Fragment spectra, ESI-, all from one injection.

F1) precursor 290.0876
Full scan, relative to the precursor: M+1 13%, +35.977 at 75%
61.9882 = 17, 87.0086 = 100 = C3H3O3-, 92.9279 = 13, 97.0292 = 8 = C5H5O2- (C6H11NO6 lost), 138.0558 = 7 = C7H8NO2- (C4H8O6 lost), 150.0556 = 7 = C8H8NO2- (C3H8O6 lost), 162.8387 = 19, 209.9087 = 11, 221.9505 = 7, 290.0873 = 79 = C11H16NO8- (precursor)
Ion formula C11H16NO8-; adduct and structure open. Estimated probability 1.00. Elutes at 46 s. Collision energy 30.

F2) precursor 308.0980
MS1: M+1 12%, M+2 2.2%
87.0086 = 100 = C3H3O3-, 98.0609 = 6 = C5H8NO-, 119.0347 = 3 = C4H7O4- (C7H11NO5 lost), 170.0455 = 21 = C7H8NO4- (C4H10O5 lost)
N-acetylneuraminate, C11H19NO9, [M-H]-, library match (level 2). SMILES CC(=O)NC1C(O)CC(O)(C(=O)O)OC1C(O)C(O)CO The isomer Aceneuramic acid (CC(=O)NC(C(O)CC(=O)C(=O)O)C(O)C(O)C(O)CO) fits about as well. Elutes at 47 s. Collision energy 30.

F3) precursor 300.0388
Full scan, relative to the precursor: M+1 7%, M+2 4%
78.9189 = 3, 96.9599 = 51 = HO4S-, 124.0074 = 3, 138.9704 = 21 = C2H3O5S- (C6H11NO4 lost), 184.0607 = 2, 198.9913 = 100 = C4H7O7S- (C4H7NO2 lost), 282.0282 = 35 = C8H12NO8S- (H2O lost), 300.0387 = 93 = C8H14NO9S- (precursor)
Ion formula C8H14NO9S-; adduct and structure open. Estimated probability 0.99. Elutes at 47 s. Collision energy 30.

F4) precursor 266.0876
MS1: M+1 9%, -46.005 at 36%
59.0137 = 84 = C2H3O2-, 89.0243 = 41 = C3H5O3- (C6H11NO5 lost), 96.9599 = 77, 100.0402 = 44 = C4H6NO2- (C5H10O6 lost), 101.0243 = 61 = C4H5O3- (C5H11NO5 lost), 119.0347 = 100 = C4H7O4- (C5H9NO4 lost), 124.0071 = 13, 146.0456 = 24 = C5H8NO4- (C4H8O4 lost), 150.0415 = 19, 266.0889 = 16 = C9H16NO8- (precursor)
Ion formula C9H16NO8-; adduct and structure open. Estimated probability 0.95. Elutes at 47 s. Collision energy 30.

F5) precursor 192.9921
44.9981 = 9 = CHO2- (C3H4N2O3S lost), 59.0137 = 13 = C2H3O2- (C2H2N2O3S lost), 72.9930 = 12 = C2HO3- (C2H4N2O2S lost), 80.9650 = 100 = HO3S- (C4H4N2O2 lost), 103.0036 = 8 = C3H3O4- (CH2N2OS lost), 111.0198 = 96 = C4H3N2O2- (H2O3S lost), 113.0243 = 13, 133.0142 = 7 = C4H5O5- (N2S lost), 158.8466 = 11, 192.9920 = 35 = C4H5N2O5S- (precursor)
Ion formula C4H5N2O5S-; adduct and structure open. Estimated probability 1.00. Elutes at 48 s. Collision energy 30.

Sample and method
Organism: Mus musculus
MS platform: Thermo Orbitrap Exploris 120
Run details: material: ileal contents; time: 8 weeks; strain: C57BL/6J; dose: 12 mg/kg; treatment: sodium fluoride (gavage); extract: 80% methanol-water
Title: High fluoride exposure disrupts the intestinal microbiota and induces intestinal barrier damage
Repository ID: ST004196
